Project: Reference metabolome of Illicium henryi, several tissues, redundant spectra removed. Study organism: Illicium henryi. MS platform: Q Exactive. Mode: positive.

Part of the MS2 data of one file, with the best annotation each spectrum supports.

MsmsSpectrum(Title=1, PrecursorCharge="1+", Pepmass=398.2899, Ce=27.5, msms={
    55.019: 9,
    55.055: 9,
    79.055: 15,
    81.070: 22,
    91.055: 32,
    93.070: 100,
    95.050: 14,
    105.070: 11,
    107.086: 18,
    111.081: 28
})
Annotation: Likely formula C22H36O5 ([M+NH4]+, ion C22H40NO5+). Confidence 0.92.
Assigned peaks: 111.081 = C7H11O+; 107.086 = C8H11+; 105.070 = C8H9+; 95.050 = C6H7O+; 93.070 = C7H9+; 91.055 = C7H7+; 81.070 = C6H9+; 79.055 = C6H7+; 55.055 = C4H7+; 55.019 = C3H3O+

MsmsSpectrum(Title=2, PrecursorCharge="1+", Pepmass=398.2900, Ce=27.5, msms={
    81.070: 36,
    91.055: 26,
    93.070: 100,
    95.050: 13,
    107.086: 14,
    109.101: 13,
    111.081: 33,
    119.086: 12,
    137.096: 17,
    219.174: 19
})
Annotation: Likely formula C22H36O5 ([M+NH4]+, ion C22H40NO5+). Confidence 0.92.
Assigned peaks: 219.174 = C15H23O+; 137.096 = C9H13O+; 119.086 = C9H11+; 111.081 = C7H11O+; 109.101 = C8H13+; 107.086 = C8H11+; 95.050 = C6H7O+; 93.070 = C7H9+; 91.055 = C7H7+; 81.070 = C6H9+

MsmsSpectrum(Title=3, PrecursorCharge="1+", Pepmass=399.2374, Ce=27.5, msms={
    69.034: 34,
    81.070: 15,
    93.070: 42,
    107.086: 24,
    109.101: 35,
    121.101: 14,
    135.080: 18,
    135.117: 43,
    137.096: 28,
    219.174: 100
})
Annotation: Likely formula C21H34O7 ([M+H]+, ion C21H35O7+). Class: Prenol lipids. Confidence 0.99.
Assigned peaks: 219.174 = C15H23O+; 137.096 = C9H13O+; 135.117 = C10H15+; 135.080 = C9H11O+; 121.101 = C9H13+; 109.101 = C8H13+; 107.086 = C8H11+; 93.070 = C7H9+; 81.070 = C6H9+; 69.034 = C4H5O+

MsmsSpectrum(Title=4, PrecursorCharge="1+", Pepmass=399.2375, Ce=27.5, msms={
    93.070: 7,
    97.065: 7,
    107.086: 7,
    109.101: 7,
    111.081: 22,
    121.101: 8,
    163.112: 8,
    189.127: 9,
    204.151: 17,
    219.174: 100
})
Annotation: Likely formula C21H34O7 ([M+H]+, ion C21H35O7+). Class: Prenol lipids. Confidence 0.97.
Assigned peaks: 219.174 = C15H23O+; 204.151 = C14H20O+•; 189.127 = C13H17O+; 163.112 = C11H15O+; 121.101 = C9H13+; 111.081 = C7H11O+; 109.101 = C8H13+; 107.086 = C8H11+; 97.065 = C6H9O+; 93.070 = C7H9+

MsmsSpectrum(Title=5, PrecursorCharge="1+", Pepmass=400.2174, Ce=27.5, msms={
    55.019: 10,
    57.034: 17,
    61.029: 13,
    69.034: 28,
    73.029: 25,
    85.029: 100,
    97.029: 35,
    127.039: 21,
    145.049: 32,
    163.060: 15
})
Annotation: Likely formula C16H30O10 ([M+NH4]+, ion C16H34NO10+). Class: Fatty Acyls. Confidence 0.99.
Assigned peaks: 163.060 = C6H11O5+; 145.049 = C6H9O4+; 127.039 = C6H7O3+; 97.029 = C5H5O2+; 85.029 = C4H5O2+; 73.029 = C3H5O2+; 69.034 = C4H5O+; 61.029 = C2H5O2+; 57.034 = C3H5O+; 55.019 = C3H3O+
Chance of each structure for C16H30O10 [M+NH4]+: CC(C)CCOC1OC(COC2OCC(O)C(O)C2O)C(O)C(O)C1O 0.10; CCCCCOC1OC(COC2OCC(O)C(O)C2O)C(O)C(O)C1O (in silico) 0.08; none of these 0.82

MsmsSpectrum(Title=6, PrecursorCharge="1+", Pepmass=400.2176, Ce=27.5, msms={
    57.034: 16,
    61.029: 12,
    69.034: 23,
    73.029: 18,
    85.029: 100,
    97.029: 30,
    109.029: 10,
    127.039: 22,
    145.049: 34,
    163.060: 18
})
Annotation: Likely formula C16H30O10 ([M+NH4]+, ion C16H34NO10+). Class: Fatty Acyls. Confidence 0.99.
Assigned peaks: 163.060 = C6H11O5+; 145.049 = C6H9O4+; 127.039 = C6H7O3+; 109.029 = C6H5O2+; 97.029 = C5H5O2+; 85.029 = C4H5O2+; 73.029 = C3H5O2+; 69.034 = C4H5O+; 61.029 = C2H5O2+; 57.034 = C3H5O+
Chance of each structure for C16H30O10 [M+NH4]+: CC(C)CCOC1OC(COC2OCC(O)C(O)C2O)C(O)C(O)C1O 0.10; CCCCCOC1OC(COC2OCC(O)C(O)C2O)C(O)C(O)C1O (in silico) 0.08; none of these 0.82

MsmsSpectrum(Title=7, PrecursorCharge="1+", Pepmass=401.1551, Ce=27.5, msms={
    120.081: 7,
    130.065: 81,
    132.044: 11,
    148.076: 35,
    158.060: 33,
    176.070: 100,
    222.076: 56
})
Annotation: Likely formula C17H21NO9 ([M+NH4]+, ion C17H25N2O9+). Confidence 0.92.
Assigned peaks: 222.076 = C11H12NO4+; 176.070 = C10H10NO2+; 158.060 = C10H8NO+; 148.076 = C9H10NO+; 132.044 = C8H6NO+; 130.065 = C9H8N+; 120.081 = C8H10N+

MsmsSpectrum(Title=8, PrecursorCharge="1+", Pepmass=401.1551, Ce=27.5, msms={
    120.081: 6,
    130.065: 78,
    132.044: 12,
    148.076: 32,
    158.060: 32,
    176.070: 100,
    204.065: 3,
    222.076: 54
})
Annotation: Likely formula C17H21NO9 ([M+NH4]+, ion C17H25N2O9+). Confidence 0.92.
Assigned peaks: 222.076 = C11H12NO4+; 176.070 = C10H10NO2+; 158.060 = C10H8NO+; 148.076 = C9H10NO+; 132.044 = C8H6NO+; 130.065 = C9H8N+; 120.081 = C8H10N+

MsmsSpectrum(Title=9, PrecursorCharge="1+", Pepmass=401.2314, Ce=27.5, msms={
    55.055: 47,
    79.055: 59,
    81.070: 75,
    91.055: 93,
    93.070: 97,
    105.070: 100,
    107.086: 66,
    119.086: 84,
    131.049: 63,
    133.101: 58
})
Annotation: Likely formula C24H32O5 ([M+H]+, ion C24H33O5+). Confidence 0.76.
Assigned peaks: 133.101 = C10H13+; 131.049 = C9H7O+; 119.086 = C9H11+; 107.086 = C8H11+; 105.070 = C8H9+; 93.070 = C7H9+; 91.055 = C7H7+; 81.070 = C6H9+; 79.055 = C6H7+; 55.055 = C4H7+

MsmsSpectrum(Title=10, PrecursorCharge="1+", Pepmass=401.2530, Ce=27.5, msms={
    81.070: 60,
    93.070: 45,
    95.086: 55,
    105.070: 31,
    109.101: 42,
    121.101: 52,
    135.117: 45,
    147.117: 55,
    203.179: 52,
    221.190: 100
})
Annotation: Likely formula C21H36O7 ([M+H]+, ion C21H37O7+). Confidence 0.87.
Assigned peaks: 221.190 = C15H25O+; 203.179 = C15H23+; 147.117 = C11H15+; 135.117 = C10H15+; 121.101 = C9H13+; 109.101 = C8H13+; 105.070 = C8H9+; 95.086 = C7H11+; 93.070 = C7H9+; 81.070 = C6H9+

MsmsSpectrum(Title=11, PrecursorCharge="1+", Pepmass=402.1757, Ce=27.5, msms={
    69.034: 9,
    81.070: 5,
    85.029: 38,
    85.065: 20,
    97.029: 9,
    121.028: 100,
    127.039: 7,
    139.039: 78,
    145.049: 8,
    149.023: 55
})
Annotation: Likely formula C18H24O9 ([M+NH4]+, ion C18H28NO9+). Confidence 1.00.
Assigned peaks: 149.023 = C8H5O3+; 145.049 = C6H9O4+; 139.039 = C7H7O3+; 127.039 = C6H7O3+; 121.028 = C7H5O2+; 97.029 = C5H5O2+; 85.065 = C5H9O+; 85.029 = C4H5O2+; 81.070 = C6H9+; 69.034 = C4H5O+

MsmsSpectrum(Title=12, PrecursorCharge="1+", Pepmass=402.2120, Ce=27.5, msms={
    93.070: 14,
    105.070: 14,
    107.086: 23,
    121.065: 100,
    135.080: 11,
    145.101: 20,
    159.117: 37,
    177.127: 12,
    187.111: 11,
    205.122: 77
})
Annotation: Likely formula C19H28O8 ([M+NH4]+, ion C19H32NO8+). Confidence 0.99.
Assigned peaks: 205.122 = C13H17O2+; 187.111 = C13H15O+; 177.127 = C12H17O+; 159.117 = C12H15+; 145.101 = C11H13+; 135.080 = C9H11O+; 121.065 = C8H9O+; 107.086 = C8H11+; 105.070 = C8H9+; 93.070 = C7H9+
Chance of each structure for C19H28O8 [M+NH4]+: Excoecarioside B, CC1C=CC2(O1)C(COC1OC(CO)C(O)C(O)C1O)=CC(=O)CC2(C)C 0.16; CC(=O)C=CC1C(COC2OC(CO)C(O)C(O)C2O)=CC(=O)CC1(C)C (in silico) 0.03; none of these 0.81

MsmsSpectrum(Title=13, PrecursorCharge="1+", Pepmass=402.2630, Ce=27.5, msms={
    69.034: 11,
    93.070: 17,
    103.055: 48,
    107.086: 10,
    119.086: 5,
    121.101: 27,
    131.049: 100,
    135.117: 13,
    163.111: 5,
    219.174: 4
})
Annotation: Likely formula C24H32O4 ([M+NH4]+, ion C24H36NO4+). Confidence 0.99.
Assigned peaks: 219.174 = C15H23O+; 163.111 = C11H15O+; 135.117 = C10H15+; 131.049 = C9H7O+; 121.101 = C9H13+; 119.086 = C9H11+; 107.086 = C8H11+; 103.055 = C8H7+; 93.070 = C7H9+; 69.034 = C4H5O+

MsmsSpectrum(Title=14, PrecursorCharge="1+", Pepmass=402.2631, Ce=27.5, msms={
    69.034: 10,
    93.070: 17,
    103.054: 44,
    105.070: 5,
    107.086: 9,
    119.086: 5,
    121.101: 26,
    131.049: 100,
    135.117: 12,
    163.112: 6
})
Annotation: Likely formula C24H32O4 ([M+NH4]+, ion C24H36NO4+). Confidence 0.99.
Assigned peaks: 163.112 = C11H15O+; 135.117 = C10H15+; 131.049 = C9H7O+; 121.101 = C9H13+; 119.086 = C9H11+; 107.086 = C8H11+; 105.070 = C8H9+; 103.054 = C8H7+; 93.070 = C7H9+; 69.034 = C4H5O+

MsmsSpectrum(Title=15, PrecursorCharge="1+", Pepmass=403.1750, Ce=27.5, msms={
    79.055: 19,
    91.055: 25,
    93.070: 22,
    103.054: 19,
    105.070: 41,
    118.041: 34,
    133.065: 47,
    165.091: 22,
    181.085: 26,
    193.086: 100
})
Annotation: Level 3: related to the [M+H-H2O]+ ion of 4-[2-(2,6-dimethoxy-4-prop-2-enylphenoxy)-1-hydroxypropyl]-2-methoxyphenol, C=CCc1cc(OC)c(OC(C)C(O)c2ccc(O)c(OC)c2)c(OC)c1, with +CH2O2 (+46.0055 Da). That gives C22H27O7+. The formula is firmer than the structure.
Assigned peaks: 193.086 = C11H13O3+; 181.085 = C10H13O3+; 165.091 = C10H13O2+; 133.065 = C9H9O+; 118.041 = C8H6O+•; 105.070 = C8H9+; 103.054 = C8H7+; 91.055 = C7H7+; 79.055 = C6H7+

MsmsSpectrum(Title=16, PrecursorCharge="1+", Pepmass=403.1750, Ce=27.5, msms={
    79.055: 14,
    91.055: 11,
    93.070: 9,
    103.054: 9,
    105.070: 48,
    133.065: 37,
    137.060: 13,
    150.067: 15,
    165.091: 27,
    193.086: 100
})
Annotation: Level 3: related to the [M+H-H2O]+ ion of 2-(4-Allyl-2,6-dimethoxyphenoxy)-1-(3,4,5-trimethoxyphenyl)-1-propanol, C=CCc1cc(OC)c(OC(C)C(O)c2cc(OC)c(OC)c(OC)c2)c(OC)c1, with +O -CH2 (+1.9793 Da). Ion formula C22H27O7+. The link is tentative.
Assigned peaks: 193.086 = C11H13O3+; 165.091 = C10H13O2+; 150.067 = C9H10O2+•; 137.060 = C8H9O2+; 133.065 = C9H9O+; 105.070 = C8H9+; 103.054 = C8H7+; 91.055 = C7H7+; 79.055 = C6H7+

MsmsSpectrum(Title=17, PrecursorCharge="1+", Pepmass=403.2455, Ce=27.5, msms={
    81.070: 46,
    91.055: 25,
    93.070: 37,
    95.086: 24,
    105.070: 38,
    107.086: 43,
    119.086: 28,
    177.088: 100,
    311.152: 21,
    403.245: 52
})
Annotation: Likely formula C22H36O5 ([M+Na]+, ion C22H36NaO5+). Confidence 0.77.
Assigned peaks: 403.245 = C22H36NaO5+ (precursor); 177.088 = C9H14NaO2+; 119.086 = C9H11+; 107.086 = C8H11+; 105.070 = C8H9+; 95.086 = C7H11+; 93.070 = C7H9+; 91.055 = C7H7+; 81.070 = C6H9+

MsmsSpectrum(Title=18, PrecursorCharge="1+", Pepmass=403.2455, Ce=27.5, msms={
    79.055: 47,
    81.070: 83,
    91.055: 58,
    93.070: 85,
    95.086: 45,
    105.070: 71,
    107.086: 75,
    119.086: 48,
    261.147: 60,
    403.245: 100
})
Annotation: Likely formula C22H36O5 ([M+Na]+, ion C22H36NaO5+). Confidence 0.78.
Assigned peaks: 403.245 = C22H36NaO5+ (precursor); 261.147 = C14H22NaO3+; 119.086 = C9H11+; 107.086 = C8H11+; 105.070 = C8H9+; 95.086 = C7H11+; 93.070 = C7H9+; 91.055 = C7H7+; 81.070 = C6H9+; 79.055 = C6H7+

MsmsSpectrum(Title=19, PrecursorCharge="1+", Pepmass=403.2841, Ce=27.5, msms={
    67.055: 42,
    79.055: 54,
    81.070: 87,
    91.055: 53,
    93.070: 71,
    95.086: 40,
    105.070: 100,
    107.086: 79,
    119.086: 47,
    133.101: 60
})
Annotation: Composition C25H39O4+; not identified further. Confidence 1.00.
Assigned peaks: 133.101 = C10H13+; 119.086 = C9H11+; 107.086 = C8H11+; 105.070 = C8H9+; 95.086 = C7H11+; 93.070 = C7H9+; 91.055 = C7H7+; 81.070 = C6H9+; 79.055 = C6H7+; 67.055 = C5H7+

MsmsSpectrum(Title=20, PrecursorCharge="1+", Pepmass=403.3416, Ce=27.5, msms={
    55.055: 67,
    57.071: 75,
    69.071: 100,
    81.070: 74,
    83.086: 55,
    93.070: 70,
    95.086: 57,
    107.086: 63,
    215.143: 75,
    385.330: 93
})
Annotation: Likely formula C23H46O5 ([M+H]+, ion C23H47O5+). Class: Fatty Acyls. Confidence 0.97.
Assigned peaks: 107.086 = C8H11+; 95.086 = C7H11+; 93.070 = C7H9+; 83.086 = C6H11+; 81.070 = C6H9+; 69.071 = C5H9+; 57.071 = C4H9+; 55.055 = C4H7+

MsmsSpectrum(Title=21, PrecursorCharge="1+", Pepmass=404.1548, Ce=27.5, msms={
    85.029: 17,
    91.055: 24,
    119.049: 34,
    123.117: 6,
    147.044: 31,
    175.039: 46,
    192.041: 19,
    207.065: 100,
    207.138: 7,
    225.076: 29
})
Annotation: Likely formula C17H22O10 ([M+NH4]+, ion C17H26NO10+). Class: Organooxygen compounds. Confidence 0.99.
Assigned peaks: 225.076 = C11H13O5+; 207.138 = C13H19O2+; 207.065 = C11H11O4+; 192.041 = C10H8O4+•; 175.039 = C10H7O3+; 147.044 = C9H7O2+; 123.117 = C9H15+; 119.049 = C8H7O+; 91.055 = C7H7+; 85.029 = C4H5O2+
Chance of each structure for C17H22O10 [M+NH4]+: Sinapic acid O-glucoside, COc1cc(C=CC(=O)O)cc(OC)c1OC1OC(CO)C(O)C(O)C1O 0.49; Sinapoylhexoside, COc1cc(C=CC(=O)OC2OC(CO)C(O)C(O)C2O)cc(OC)c1O 0.18; none of these 0.33

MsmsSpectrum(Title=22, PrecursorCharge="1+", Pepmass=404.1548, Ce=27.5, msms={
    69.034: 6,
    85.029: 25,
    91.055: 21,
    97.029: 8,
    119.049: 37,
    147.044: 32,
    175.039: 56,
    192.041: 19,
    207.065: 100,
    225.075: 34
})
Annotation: Likely formula C17H22O10 ([M+NH4]+, ion C17H26NO10+). Class: Organooxygen compounds. Confidence 1.00.
Assigned peaks: 225.075 = C11H13O5+; 207.065 = C11H11O4+; 192.041 = C10H8O4+•; 175.039 = C10H7O3+; 147.044 = C9H7O2+; 119.049 = C8H7O+; 97.029 = C5H5O2+; 91.055 = C7H7+; 85.029 = C4H5O2+; 69.034 = C4H5O+
Chance of each structure for C17H22O10 [M+NH4]+: Sinapic acid O-glucoside, COc1cc(C=CC(=O)O)cc(OC)c1OC1OC(CO)C(O)C(O)C1O 0.49; Sinapoylhexoside, COc1cc(C=CC(=O)OC2OC(CO)C(O)C(O)C2O)cc(OC)c1O 0.18; none of these 0.33

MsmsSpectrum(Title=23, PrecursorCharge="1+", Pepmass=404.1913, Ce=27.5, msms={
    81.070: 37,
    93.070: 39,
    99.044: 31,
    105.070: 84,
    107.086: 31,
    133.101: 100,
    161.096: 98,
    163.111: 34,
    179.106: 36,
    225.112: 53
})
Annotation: Likely formula C18H26O9 ([M+NH4]+, ion C18H30NO9+). Confidence 0.98.
Assigned peaks: 225.112 = C12H17O4+; 179.106 = C11H15O2+; 163.111 = C11H15O+; 161.096 = C11H13O+; 133.101 = C10H13+; 107.086 = C8H11+; 105.070 = C8H9+; 99.044 = C5H7O2+; 93.070 = C7H9+; 81.070 = C6H9+

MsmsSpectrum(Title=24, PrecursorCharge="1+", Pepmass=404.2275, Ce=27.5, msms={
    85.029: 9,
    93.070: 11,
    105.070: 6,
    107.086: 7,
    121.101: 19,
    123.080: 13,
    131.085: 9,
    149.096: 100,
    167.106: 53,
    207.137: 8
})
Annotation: Likely formula C19H30O8 ([M+NH4]+, ion C19H34NO8+). Confidence 0.97.
Assigned peaks: 207.137 = C13H19O2+; 167.106 = C10H15O2+; 149.096 = C10H13O+; 131.085 = C10H11+; 123.080 = C8H11O+; 121.101 = C9H13+; 107.086 = C8H11+; 105.070 = C8H9+; 93.070 = C7H9+; 85.029 = C4H5O2+
Chance of each structure for C19H30O8 [M+NH4]+: CC(=O)CCC1=C(C)C(=O)C(OC2OC(CO)C(O)C(O)C2O)CC1(C)C 0.10; none of these 0.90

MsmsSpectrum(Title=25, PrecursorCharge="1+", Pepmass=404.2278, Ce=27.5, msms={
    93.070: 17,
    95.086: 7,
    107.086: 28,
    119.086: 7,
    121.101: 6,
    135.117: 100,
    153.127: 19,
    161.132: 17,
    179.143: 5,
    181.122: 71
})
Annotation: Best ion formula, uncertain: C19H34NO8+. Confidence 0.88.
Assigned peaks: 181.122 = C11H17O2+; 179.143 = C12H19O+; 161.132 = C12H17+; 153.127 = C10H17O+; 135.117 = C10H15+; 121.101 = C9H13+; 119.086 = C9H11+; 107.086 = C8H11+; 95.086 = C7H11+; 93.070 = C7H9+

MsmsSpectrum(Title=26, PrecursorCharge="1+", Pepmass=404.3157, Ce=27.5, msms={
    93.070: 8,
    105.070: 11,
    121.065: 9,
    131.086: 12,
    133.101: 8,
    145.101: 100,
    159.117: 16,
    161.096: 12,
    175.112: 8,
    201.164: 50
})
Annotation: Likely formula C25H38O3 ([M+NH4]+, ion C25H42NO3+). Confidence 0.84.
Assigned peaks: 201.164 = C15H21+; 175.112 = C12H15O+; 161.096 = C11H13O+; 159.117 = C12H15+; 145.101 = C11H13+; 133.101 = C10H13+; 131.086 = C10H11+; 121.065 = C8H9O+; 105.070 = C8H9+; 93.070 = C7H9+

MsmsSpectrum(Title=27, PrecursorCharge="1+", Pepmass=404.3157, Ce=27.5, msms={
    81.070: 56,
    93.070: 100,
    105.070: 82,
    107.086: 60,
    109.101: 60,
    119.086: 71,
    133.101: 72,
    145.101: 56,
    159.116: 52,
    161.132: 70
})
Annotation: Likely formula C25H38O3 ([M+NH4]+, ion C25H42NO3+). Confidence 0.72.
Assigned peaks: 161.132 = C12H17+; 159.116 = C12H15+; 145.101 = C11H13+; 133.101 = C10H13+; 119.086 = C9H11+; 109.101 = C8H13+; 107.086 = C8H11+; 105.070 = C8H9+; 93.070 = C7H9+; 81.070 = C6H9+

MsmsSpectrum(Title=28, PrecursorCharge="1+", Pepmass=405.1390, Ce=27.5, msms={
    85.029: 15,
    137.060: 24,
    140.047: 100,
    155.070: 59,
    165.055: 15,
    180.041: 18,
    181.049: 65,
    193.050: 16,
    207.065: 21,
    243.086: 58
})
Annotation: Likely formula C17H24O11 ([M+H]+, ion C17H25O11+). Confidence 1.00.
Assigned peaks: 243.086 = C11H15O6+; 207.065 = C11H11O4+; 193.050 = C10H9O4+; 181.049 = C9H9O4+; 180.041 = C9H8O4+•; 165.055 = C9H9O3+; 155.070 = C8H11O3+; 140.047 = C7H8O3+•; 137.060 = C8H9O2+; 85.029 = C4H5O2+

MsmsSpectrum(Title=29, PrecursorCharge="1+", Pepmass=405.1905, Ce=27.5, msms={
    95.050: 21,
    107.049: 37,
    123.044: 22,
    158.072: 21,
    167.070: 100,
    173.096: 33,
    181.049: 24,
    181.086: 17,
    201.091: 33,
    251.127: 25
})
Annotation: Neutral formula C22H28O7 ([M+H]+); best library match Fragransin B2, SMILES COc1cc(C2OC(c3cc(OC)c(O)c(OC)c3)C(C)C2C)cc(OC)c1O. A positional isomer or stereoisomer could give the same spectrum. Belongs to Lignans, neolignans and related compounds / Furanoid lignans.
Assigned peaks: 251.127 = C14H19O4+ (*C1OC(c2cc(OC)c(O)c(OC)c2)C(C)C1C); 201.091 = C13H13O2+; 181.086 = C10H13O3+; 181.049 = C9H9O4+; 173.096 = C12H13O+; 167.070 = C9H11O3+; 158.072 = C11H10O+•; 123.044 = C7H7O2+; 107.049 = C7H7O+; 95.050 = C6H7O+

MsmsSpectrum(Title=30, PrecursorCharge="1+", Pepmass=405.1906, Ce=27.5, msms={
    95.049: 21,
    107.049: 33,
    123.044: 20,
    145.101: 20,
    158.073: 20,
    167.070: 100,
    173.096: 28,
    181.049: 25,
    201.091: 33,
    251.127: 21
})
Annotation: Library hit: Fragransin B2; C22H28O7; [M+H]+; COc1cc(C2OC(c3cc(OC)c(O)c(OC)c3)C(C)C2C)cc(OC)c1O. (Lignans, neolignans and related compounds / Furanoid lignans).
Assigned peaks: 251.127 = C14H19O4+ (*C1OC(c2cc(OC)c(O)c(OC)c2)C(C)C1C); 201.091 = C13H13O2+; 181.049 = C9H9O4+; 173.096 = C12H13O+; 167.070 = C9H11O3+; 158.073 = C11H10O+•; 145.101 = C11H13+; 123.044 = C7H7O2+; 107.049 = C7H7O+; 95.049 = C6H7O+

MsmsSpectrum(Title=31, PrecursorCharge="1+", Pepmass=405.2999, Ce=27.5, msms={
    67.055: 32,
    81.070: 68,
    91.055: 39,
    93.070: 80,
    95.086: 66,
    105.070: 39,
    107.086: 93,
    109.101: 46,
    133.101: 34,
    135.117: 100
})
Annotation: Likely formula C25H40O4 ([M+H]+, ion C25H41O4+). Confidence 0.85.
Assigned peaks: 135.117 = C10H15+; 133.101 = C10H13+; 109.101 = C8H13+; 107.086 = C8H11+; 105.070 = C8H9+; 95.086 = C7H11+; 93.070 = C7H9+; 91.055 = C7H7+; 81.070 = C6H9+; 67.055 = C5H7+

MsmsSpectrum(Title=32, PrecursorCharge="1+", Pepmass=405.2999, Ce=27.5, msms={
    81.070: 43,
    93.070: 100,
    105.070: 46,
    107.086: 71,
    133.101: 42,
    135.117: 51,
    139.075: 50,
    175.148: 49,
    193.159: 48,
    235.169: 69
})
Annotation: Likely formula C25H40O4 ([M+H]+, ion C25H41O4+). Confidence 0.83.
Assigned peaks: 235.169 = C15H23O2+; 193.159 = C13H21O+; 175.148 = C13H19+; 139.075 = C8H11O2+; 135.117 = C10H15+; 133.101 = C10H13+; 107.086 = C8H11+; 105.070 = C8H9+; 93.070 = C7H9+; 81.070 = C6H9+

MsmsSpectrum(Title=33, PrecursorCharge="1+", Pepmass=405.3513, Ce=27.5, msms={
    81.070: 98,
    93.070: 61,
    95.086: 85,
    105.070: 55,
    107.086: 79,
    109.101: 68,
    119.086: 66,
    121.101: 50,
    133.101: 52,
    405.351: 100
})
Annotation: Composition C30H45+; not identified further. Confidence 0.98.
Assigned peaks: 405.351 = C30H45+ (precursor); 133.101 = C10H13+; 121.101 = C9H13+; 119.086 = C9H11+; 109.101 = C8H13+; 107.086 = C8H11+; 105.070 = C8H9+; 95.086 = C7H11+; 93.070 = C7H9+; 81.070 = C6H9+
Chance of each structure for C30H48O2 [M+H-2H2O]+: Ganodermadiol, CC(=CCCC(C)C1CCC2(C)C3=CCC4C(C)(CCC(O)C4(C)C)C3=CCC12C)CO 0.11; none of these 0.89

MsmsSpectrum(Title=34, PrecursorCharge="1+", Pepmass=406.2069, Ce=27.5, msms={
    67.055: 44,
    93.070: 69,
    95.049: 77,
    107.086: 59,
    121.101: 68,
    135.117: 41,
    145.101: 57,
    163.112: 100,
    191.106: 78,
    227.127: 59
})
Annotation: Likely formula C18H28O9 ([M+NH4]+, ion C18H32NO9+). Confidence 0.93.
Assigned peaks: 227.127 = C12H19O4+; 191.106 = C12H15O2+; 163.112 = C11H15O+; 145.101 = C11H13+; 135.117 = C10H15+; 121.101 = C9H13+; 107.086 = C8H11+; 95.049 = C6H7O+; 93.070 = C7H9+; 67.055 = C5H7+
Chance of each structure for C18H28O9 [M+NH4]+: 12:4+3O fatty acyl hexoside, O=C(O)CC1CCC(=O)C1CC=CCCOC1OC(CO)C(O)C(O)C1O 0.06; CC=CC(CC1C(=O)CCC1CC(=O)O)OC1OC(CO)C(O)C(O)C1O 0.05; none of these 0.89

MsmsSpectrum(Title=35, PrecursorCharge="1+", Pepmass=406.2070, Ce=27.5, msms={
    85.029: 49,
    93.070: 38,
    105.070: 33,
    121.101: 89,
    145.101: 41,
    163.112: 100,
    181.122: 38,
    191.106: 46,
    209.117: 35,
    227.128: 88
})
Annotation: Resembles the [M+NH4]+ spectrum of Deoxyloganic acid (Not validated) (CC1CCC2C(C(=O)O)=COC(OC3OC(CO)C(O)C(O)C3O)C12, m/z 378.1759); the precursor differs by +C2H4. That gives C18H28O9 ([M+NH4]+). The formula is firmer than the structure.
Assigned peaks: 227.128 = C12H19O4+; 209.117 = C12H17O3+; 191.106 = C12H15O2+; 181.122 = C11H17O2+; 163.112 = C11H15O+; 145.101 = C11H13+; 121.101 = C9H13+; 105.070 = C8H9+; 93.070 = C7H9+

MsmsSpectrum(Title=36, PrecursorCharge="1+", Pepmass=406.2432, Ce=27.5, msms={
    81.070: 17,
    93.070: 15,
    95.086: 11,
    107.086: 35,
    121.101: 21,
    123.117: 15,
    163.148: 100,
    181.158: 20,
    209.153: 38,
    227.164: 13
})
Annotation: Level 3: related to the [M+NH4]+ ion of [(2S,3R,4S,5S,6R)-3,4,5-trihydroxy-6-(hydroxymethyl)oxan-2-yl] (2E,6E)-8-hydroxy-2,6-dimethylocta-2,6-dienoate, CC(=CCO)CCC=C(C)C(=O)OC1OC(CO)C(O)C(O)C1O, with +C3H6 (+42.0470 Da). Ion C19H36NO8+, neutral C19H32O8. The link is tentative.
Assigned peaks: 227.164 = C13H23O3+; 209.153 = C13H21O2+; 181.158 = C12H21O+; 163.148 = C12H19+; 123.117 = C9H15+; 121.101 = C9H13+; 107.086 = C8H11+; 95.086 = C7H11+; 93.070 = C7H9+; 81.070 = C6H9+

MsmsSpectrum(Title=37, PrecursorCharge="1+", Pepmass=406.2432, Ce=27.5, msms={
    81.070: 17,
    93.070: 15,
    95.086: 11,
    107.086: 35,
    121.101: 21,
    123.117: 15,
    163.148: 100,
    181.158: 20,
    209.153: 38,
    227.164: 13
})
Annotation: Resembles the [M+NH4]+ spectrum of [(2S,3R,4S,5S,6R)-3,4,5-trihydroxy-6-(hydroxymethyl)oxan-2-yl] (2E,6E)-8-hydroxy-2,6-dimethylocta-2,6-dienoate (CC(=CCO)CCC=C(C)C(=O)OC1OC(CO)C(O)C(O)C1O, m/z 364.1966); the precursor differs by +C3H6. So [M+NH4]+ of C19H32O8. The formula is firmer than the structure.
Assigned peaks: 227.164 = C13H23O3+; 209.153 = C13H21O2+; 181.158 = C12H21O+; 163.148 = C12H19+; 123.117 = C9H15+; 121.101 = C9H13+; 107.086 = C8H11+; 95.086 = C7H11+; 93.070 = C7H9+; 81.070 = C6H9+

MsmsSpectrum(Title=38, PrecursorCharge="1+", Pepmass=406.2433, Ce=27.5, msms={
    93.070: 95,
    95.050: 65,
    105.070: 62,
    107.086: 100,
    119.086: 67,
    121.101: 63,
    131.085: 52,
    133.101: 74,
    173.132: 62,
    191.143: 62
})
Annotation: Likely formula C19H32O8 ([M+NH4]+, ion C19H36NO8+). Class: Prenol lipids. Confidence 0.91.
Assigned peaks: 191.143 = C13H19O+; 173.132 = C13H17+; 133.101 = C10H13+; 131.085 = C10H11+; 121.101 = C9H13+; 119.086 = C9H11+; 107.086 = C8H11+; 105.070 = C8H9+; 95.050 = C6H7O+; 93.070 = C7H9+
